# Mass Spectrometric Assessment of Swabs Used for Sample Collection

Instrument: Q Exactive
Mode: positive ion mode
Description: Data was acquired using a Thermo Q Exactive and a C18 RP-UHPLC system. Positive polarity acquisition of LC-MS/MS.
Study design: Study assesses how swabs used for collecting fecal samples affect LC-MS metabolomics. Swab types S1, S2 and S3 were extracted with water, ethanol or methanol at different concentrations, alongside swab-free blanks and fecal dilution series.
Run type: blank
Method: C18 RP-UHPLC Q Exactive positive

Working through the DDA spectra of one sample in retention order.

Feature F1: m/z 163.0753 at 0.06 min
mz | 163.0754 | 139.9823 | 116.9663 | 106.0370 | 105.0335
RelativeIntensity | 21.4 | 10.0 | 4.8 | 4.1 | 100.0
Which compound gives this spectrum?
Ion formula C10H11O2+; adduct and structure open. Estimated probability 1.00.
Annotated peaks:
- m/z 105.0335 C7H5O+
- m/z 163.0754 precursor
Structure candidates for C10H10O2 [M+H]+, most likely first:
- Allyl benzoate, C=CCOC(=O)c1ccccc1, p=0.48
- Benzoylacetone, CC(=O)CC(=O)c1ccccc1, p=0.17
- something else, p=0.35

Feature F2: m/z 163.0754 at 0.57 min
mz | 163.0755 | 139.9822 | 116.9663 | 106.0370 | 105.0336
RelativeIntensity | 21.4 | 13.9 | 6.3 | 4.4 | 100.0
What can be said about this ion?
Ion formula C10H11O2+; adduct and structure open. Estimated probability 1.00.
Annotated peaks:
- m/z 105.0336 C7H5O+
- m/z 163.0755 precursor
Structure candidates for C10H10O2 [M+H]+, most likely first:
- Allyl benzoate, C=CCOC(=O)c1ccccc1, p=0.48
- Benzoylacetone, CC(=O)CC(=O)c1ccccc1, p=0.17
- something else, p=0.35

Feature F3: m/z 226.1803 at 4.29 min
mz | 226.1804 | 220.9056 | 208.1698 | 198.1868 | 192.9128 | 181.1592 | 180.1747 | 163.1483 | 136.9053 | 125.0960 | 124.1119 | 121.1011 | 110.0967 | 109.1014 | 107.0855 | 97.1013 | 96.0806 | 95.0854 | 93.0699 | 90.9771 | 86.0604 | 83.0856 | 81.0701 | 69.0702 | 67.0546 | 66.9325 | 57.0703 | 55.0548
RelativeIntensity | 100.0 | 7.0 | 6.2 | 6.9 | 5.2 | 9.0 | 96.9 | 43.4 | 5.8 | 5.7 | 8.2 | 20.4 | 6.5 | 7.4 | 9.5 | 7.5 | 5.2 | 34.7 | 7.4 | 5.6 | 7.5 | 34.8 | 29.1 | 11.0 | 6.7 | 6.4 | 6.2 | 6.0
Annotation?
Ion formula C13H24NO2+; adduct and structure open. Estimated probability 1.00.
Annotated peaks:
- m/z 55.0548 C4H7+
- m/z 57.0703 C4H9+
- m/z 67.0546 C5H7+
- m/z 69.0702 C5H9+
- m/z 81.0701 C6H9+
- m/z 83.0856 C6H11+
- m/z 86.0604 C4H8NO+
- m/z 93.0699 C7H9+
- m/z 95.0854 C7H11+
- m/z 96.0806 C6H10N+
- m/z 97.1013 C7H13+
- m/z 107.0855 C8H11+
- m/z 109.1014 C8H13+
- m/z 110.0967 C7H12N+
- m/z 121.1011 C9H13+
- m/z 124.1119 C8H14N+
- m/z 125.0960 C8H13O+
- m/z 163.1483 C12H19+
- m/z 180.1747 C12H22N+
- m/z 181.1592 C12H21O+
- m/z 208.1698 C13H22NO+
- m/z 226.1804 precursor

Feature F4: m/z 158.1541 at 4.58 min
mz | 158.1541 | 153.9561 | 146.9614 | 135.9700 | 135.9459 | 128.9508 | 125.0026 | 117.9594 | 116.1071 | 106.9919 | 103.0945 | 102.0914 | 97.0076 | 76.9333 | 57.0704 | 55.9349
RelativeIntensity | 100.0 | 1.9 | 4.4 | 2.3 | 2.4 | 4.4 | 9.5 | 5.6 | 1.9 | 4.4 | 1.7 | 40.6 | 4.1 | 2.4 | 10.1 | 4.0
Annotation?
C9H20NO+; most likely C9H19NO as [M+H]+. No structure assigned. Estimated probability 0.91.
Annotated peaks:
- m/z 57.0704 C4H9+
- m/z 102.0914 C5H12NO+
- m/z 116.1071 C6H14NO+
- m/z 158.1541 precursor

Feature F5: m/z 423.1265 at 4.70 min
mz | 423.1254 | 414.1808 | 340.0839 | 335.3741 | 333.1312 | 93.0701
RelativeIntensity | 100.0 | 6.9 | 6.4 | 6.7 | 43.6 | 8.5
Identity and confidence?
Ion formula C18H24NaO10+; adduct and structure open. Likely class: Carboxylic acids and derivatives. Estimated probability 0.92.
Annotated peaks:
- m/z 93.0701 C7H9+
- m/z 333.1312 C16H22NaO6+
- m/z 423.1254 precursor
Structure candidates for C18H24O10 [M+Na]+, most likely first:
- CC(=O)OC(CC(C)OC(=O)C(=O)O)CC(CC1CC=CC(=O)O1)OC(C)=O (in silico), p=0.09
- CC(=O)OC(C)CC(CC(CC1CC=CC(=O)O1)OC(C)=O)OC(=O)C(=O)O (in silico), p=0.04
- something else, p=0.87

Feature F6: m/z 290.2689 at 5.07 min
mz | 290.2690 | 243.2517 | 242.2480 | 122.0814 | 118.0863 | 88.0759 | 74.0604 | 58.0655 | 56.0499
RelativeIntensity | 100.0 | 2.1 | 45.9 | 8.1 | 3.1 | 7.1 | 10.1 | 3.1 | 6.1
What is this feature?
C16H36NO3+; most likely C16H35NO3 as [M+H]+. No structure assigned. Likely class: Organonitrogen compounds. Estimated probability 0.90.
Annotated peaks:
- m/z 56.0499 C3H6N+
- m/z 58.0655 C3H8N+
- m/z 74.0604 C3H8NO+
- m/z 88.0759 C4H10NO+
- m/z 118.0863 C5H12NO2+
- m/z 122.0814 C4H12NO3+
- m/z 242.2480 C15H32NO+
- m/z 290.2690 precursor
Structure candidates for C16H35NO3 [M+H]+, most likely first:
- N,N-bis(2-hydroxyethyl)dodecan-1-amine oxide, CCCCCCCCCCCC[N+]([O-])(CCO)CCO, p=0.49
- something else, p=0.51

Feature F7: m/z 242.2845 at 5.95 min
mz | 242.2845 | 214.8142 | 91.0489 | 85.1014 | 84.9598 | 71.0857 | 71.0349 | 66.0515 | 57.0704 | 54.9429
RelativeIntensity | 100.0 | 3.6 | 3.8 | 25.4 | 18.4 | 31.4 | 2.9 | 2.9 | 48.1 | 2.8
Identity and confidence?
Ion formula C16H36N+; adduct and structure open. Estimated probability 1.00.
Annotated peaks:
- m/z 57.0704 C4H9+
- m/z 71.0857 C5H11+
- m/z 85.1014 C6H13+
- m/z 242.2845 precursor

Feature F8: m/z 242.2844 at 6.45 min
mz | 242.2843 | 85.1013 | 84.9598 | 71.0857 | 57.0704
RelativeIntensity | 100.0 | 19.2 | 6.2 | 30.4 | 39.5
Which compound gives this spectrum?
Ion formula C16H36N+; adduct and structure open. Estimated probability 1.00.
Annotated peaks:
- m/z 57.0704 C4H9+
- m/z 71.0857 C5H11+
- m/z 85.1013 C6H13+
- m/z 242.2843 precursor

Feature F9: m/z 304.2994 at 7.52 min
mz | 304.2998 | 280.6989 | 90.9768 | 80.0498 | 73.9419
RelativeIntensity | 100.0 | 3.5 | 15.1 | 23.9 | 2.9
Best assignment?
Ion formula C21H38N+; adduct and structure open. Estimated probability 1.00.
Annotated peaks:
- m/z 80.0498 C5H6N+
- m/z 304.2998 precursor

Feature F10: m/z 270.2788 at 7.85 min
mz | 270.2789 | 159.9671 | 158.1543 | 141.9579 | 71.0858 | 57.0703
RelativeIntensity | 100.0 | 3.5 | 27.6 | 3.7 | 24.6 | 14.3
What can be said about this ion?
C17H36NO+; most likely C17H35NO as [M+H]+. No structure assigned. Estimated probability 0.97.
Annotated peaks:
- m/z 57.0703 C4H9+
- m/z 71.0858 C5H11+
- m/z 158.1543 C9H20NO+
- m/z 270.2789 precursor
Structure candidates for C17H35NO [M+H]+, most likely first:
- N,N-bis(2-ethylhexyl)formamide, CCCCC(CC)CN(C=O)CC(CC)CCCC, p=0.28
- N,N-dioctylformamide, CCCCCCCCN(C=O)CCCCCCCC, p=0.06
- N-octylnonanamide, CCCCCCCCNC(=O)CCCCCCCC, p=0.04
- something else, p=0.62
